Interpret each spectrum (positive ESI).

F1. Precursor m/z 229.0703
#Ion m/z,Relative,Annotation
61.0291,38,C2H5O2+
83.0496,74,C5H7O+
84.0812,29,
85.0288,30,C4H5O2+
86.0969,24,
91.0394,26,C3H7O3+
95.0495,27,C6H7O+
123.0440,25,C7H7O2+
137.0596,31,C8H9O2+
167.0700,75,C9H11O3+
168.0734,32,
183.0649,100,C9H11O4+
211.0598,27,C10H11O5+
229.0702,88,C10H13O6+ precursor
Level 4: C10H12O6 | [M+H]+. tR 0.4 min.

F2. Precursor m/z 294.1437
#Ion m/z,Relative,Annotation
70.0657,26,C4H8N+
84.0449,19,C4H6NO+
84.0812,14,C5H10N+
86.0968,20,C5H12N+
120.0808,100,C8H10N+
130.0499,38,C5H8NO3+
136.0755,34,C8H10NO+
147.0762,72,C5H11N2O3+
165.0544,13,C9H9O3+
182.0808,23,C9H12NO3+
258.1329,21,
276.1436,15,
277.1175,12,C14H17N2O4+
294.1443,11,C14H20N3O4+ precursor
[M+H]+ of C14H19N3O4: Phe-Gln, NC(=O)CCC(NC(=O)C(N)Cc1ccccc1)C(=O)O, or an isomer much like it. Likely class: Carboxylic acids and derivatives. tR 0.5 min.
Ranked candidates for C14H19N3O4 [M+H]+: Phe-Gln, NC(=O)CCC(NC(=O)C(N)Cc1ccccc1)C(=O)O (0.90); other (0.10)

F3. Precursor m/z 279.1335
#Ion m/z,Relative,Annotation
70.0657,17,C4H8N+
86.0604,7,
98.9845,5,
116.0706,91,C5H10NO2+
117.0739,6,
120.0807,19,C8H10N+
127.0389,5,
132.0807,5,C9H10N+
136.0755,100,C8H10NO+
137.0789,10,
219.0566,12,
234.1122,15,C13H16NO3+
262.1071,7,C14H16NO4+
279.1328,16,C14H19N2O4+ precursor
Level 3: C14H18N2O4 | [M+H]+ | tyrosyl-proline or isomer | c1cc(CC(N)C(=O)N2CCCC2C(=O)O)ccc1O. tR 0.7 min.

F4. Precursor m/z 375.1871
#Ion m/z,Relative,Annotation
84.0448,21,C4H6NO+
86.0969,32,C5H12N+
88.0397,60,C3H6NO2+
129.0660,16,C5H9N2O2+
132.1017,23,C6H14NO2+
133.0606,100,C4H9N2O3+
197.1281,9,C10H17N2O2+
216.0975,10,C8H14N3O4+
226.0819,21,C9H12N3O4+
227.0658,30,C9H11N2O5+
244.0921,60,C9H14N3O5+
245.0962,12,
275.7142,8,
297.7786,8,
Ion C15H27N4O7+, likely [M+H]+ of C15H26N4O7; structure open. tR 0.8 min.
Ranked candidates for C15H26N4O7 [M+H]+: Asp-Gln-Leu, CC(C)CC(NC(=O)C(CCC(N)=O)NC(=O)C(N)CC(=O)O)C(=O)O (0.09); Asp-Gln-Ile, CCC(C)C(NC(=O)C(CCC(N)=O)NC(=O)C(N)CC(=O)O)C(=O)O (0.04); other (0.87)

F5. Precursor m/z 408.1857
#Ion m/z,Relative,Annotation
63.0612,5,
70.0657,5,
72.0814,5,
93.9915,5,
95.0648,5,
120.0808,19,
142.1398,5,
148.0600,6,
164.0063,5,
167.0700,100,C9H11O3+
168.0733,13,
211.0963,18,C11H15O4+
229.1069,9,C11H17O5+
382.2574,6,
Ion C17H30NO10+, likely [M+NH4]+ of C17H26O10; structure open. tR 0.9 min.
Ranked candidates for C17H26O10 [M+NH4]+: COc1cc(CC(O)CO)cc(OC)c1OC1OC(CO)C(O)C(O)C1O (0.52); Todatriol glucoside, COc1cc(CC(O)COC2OC(CO)C(O)C(O)C2O)cc(O)c1OC (0.10); COc1cc(CC(O)COC2OC(CO)C(O)C(O)C2O)cc(OC)c1O (0.06); other (0.32)

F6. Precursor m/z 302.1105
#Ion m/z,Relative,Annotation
72.0814,6,C4H10N+
74.0969,12,C4H12N+
84.0449,5,C4H6NO+
86.0968,16,C5H12N+
116.0707,6,C5H10NO2+
132.1016,11,C6H14NO2+
138.0160,5,C4H5NNaO3+
142.9479,9,
155.0424,100,C4H8N2NaO3+
170.1842,5,
183.0989,8,
208.8819,5,
285.0836,6,
302.1104,84,C13H17N3NaO4+ precursor
Ion C13H17N3NaO4+, likely [M+Na]+ of C13H17N3O4; structure open. tR 0.9 min.
Ranked candidates for C13H17N3O4 [M+Na]+: Phe-Asn, NC(=O)CC(NC(=O)C(N)Cc1ccccc1)C(=O)O (0.16); other (0.84)

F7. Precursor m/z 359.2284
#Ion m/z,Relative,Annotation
70.0657,52,C4H8N+
72.0813,58,C4H10N+
86.0968,20,C5H12N+
87.0557,10,C3H7N2O+
110.0714,22,C5H8N3+
116.0706,9,C5H10NO2+
120.0808,36,C8H10N+
129.1022,100,C6H13N2O+
132.1018,48,C6H14NO2+
157.0969,45,C7H13N2O2+
203.1388,64,C9H19N2O3+
217.1333,20,C13H17N2O+
228.1338,17,C10H18N3O3+
245.1281,9,C14H17N2O2+
Ion C16H31N4O5+, likely [M+H]+ of C16H30N4O5; structure open. tR 2.4 min.

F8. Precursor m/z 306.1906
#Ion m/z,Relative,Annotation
84.0448,28,
99.0446,14,C5H7O2+
101.0600,37,C5H9O2+
123.0807,12,C8H11O+
130.0499,24,
143.1064,28,C8H15O2+
149.0960,47,C10H13O+
153.0910,12,C9H13O2+
162.0218,12,
167.1070,13,C10H15O2+
207.1377,100,C13H19O2+
208.1413,17,
225.1481,67,C13H21O3+
243.1582,26,C13H23O4+
Composition C14H28NO6+; not identified further. tR 2.4 min.

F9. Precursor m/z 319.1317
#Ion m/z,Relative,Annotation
86.0063,18,C3H4NS+
95.0858,17,C7H11+
111.0806,25,C7H11O+
116.0164,15,C4H6NOS+
123.0804,36,C8H11O+
140.1068,13,C8H14NO+
155.0523,69,C8H11OS+
158.1176,16,C8H16NO2+
198.0945,67,C10H16NOS+
216.1052,37,C10H18NO2S+
216.1225,37,C10H18NO4+
226.0892,20,C11H16NO2S+
284.0945,33,C13H18NO4S+
319.1315,100,C13H23N2O5S+ precursor
Tentative composition C13H23N2O5S+. tR 2.6 min.
Ranked candidates for C13H22N2O5S [M+H]+: O=C(O)CCCCCCC1NC(C(=O)NCC(=O)O)CS1 (in silico) (0.12); other (0.88)

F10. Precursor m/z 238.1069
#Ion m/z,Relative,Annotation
89.0601,8,C4H9O2+
105.0337,9,C7H5O+
120.0808,100,C8H10N+
121.0841,8,
123.0803,8,C8H11O+
147.1166,7,C11H15+
153.0909,11,C9H13O2+
156.1098,12,
163.0752,10,C10H11O2+
166.0860,11,C9H12NO2+
192.1016,32,C11H14NO2+
193.1045,8,
203.1064,8,
221.1168,9,
Ion C12H16NO4+, likely [M+H]+ of C12H15NO4; structure open. Likely class: Carboxylic acids and derivatives. tR 2.8 min.
Ranked candidates for C12H15NO4 [M+H]+: N-lactoyl-phenylalanine, CC(O)C(=O)NC(Cc1ccccc1)C(=O)O (0.39); other (0.61)

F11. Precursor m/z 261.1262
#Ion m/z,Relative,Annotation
83.0860,18,C6H11+
100.1124,48,C6H14N+
112.0394,24,C5H6NO2+
115.0579,21,C6H11S+
116.0165,16,C4H6NOS+
130.0499,15,C5H8NO3+
141.0731,22,C8H13S+
158.0995,100,C8H16NS+
158.1173,54,C8H16NO2+
162.0217,17,C5H8NO3S+
170.0807,45,C8H12NO3+
216.0685,22,C9H14NO3S+
244.0996,40,C11H18NO3S+
261.1261,55,C11H21N2O3S+ precursor
Ion C11H21N2O3S+, likely [M+H]+ of C11H20N2O3S; structure open. Likely class: Carboxylic acids and derivatives. tR 3.0 min.
Ranked candidates for C11H20N2O3S [M+H]+: 2-[(2-pentyl-1,3-thiazolidine-4-carbonyl)amino]acetic acid, CCCCCC1NC(C(=O)NCC(=O)O)CS1 (0.48); other (0.52)

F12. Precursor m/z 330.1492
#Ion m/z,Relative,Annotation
56.0502,2,C3H6N+
70.0657,24,C4H8N+
97.0889,2,
109.0450,3,C7H6F+ fluorobenzyl
123.0441,3,C7H7O2+ from *c1ccc2c(c1)OCO2
123.0604,4,C8H8F+
135.0602,1,C9H8F+
151.0388,7,C8H7O3+ from *COc1ccc2c(c1)OCO2
161.0758,2,C11H10F+
163.0913,3,C11H12F+
178.1024,4,C11H13FN+ from *C1CNCCC1c1ccc(F)cc1
192.1179,31,C12H15FN+ from *CC1CNCCC1c1ccc(F)cc1
193.1206,4,
330.1492,100,C19H21FNO3+ precursor
Putatively Paroxetine (C19H20FNO3, [M+H]+): Fc1ccc(C2CCNCC2COc2ccc3c(c2)OCO3)cc1. tR 3.7 min.

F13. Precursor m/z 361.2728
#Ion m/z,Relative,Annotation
67.0548,28,C5H7+
79.0547,28,C6H7+
81.0703,36,C6H9+
83.0860,25,C6H11+
90.9770,55,
91.0546,38,C7H7+
93.0702,38,C7H9+
95.0858,23,C7H11+
119.0855,28,C9H11+
149.0595,100,C9H9O2+
150.0629,27,
151.0748,35,C9H11O2+
157.0856,28,C8H13O3+
175.0960,34,
Composition C23H37O3+; not identified further. tR 5.0 min.

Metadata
Species: Homo sapiens
Acquired on: Q Exactive
Study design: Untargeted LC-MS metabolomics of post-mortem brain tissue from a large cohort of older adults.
Sample metadata: material: brain tissue
Study: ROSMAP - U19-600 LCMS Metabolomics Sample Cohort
Tags: brain
Repository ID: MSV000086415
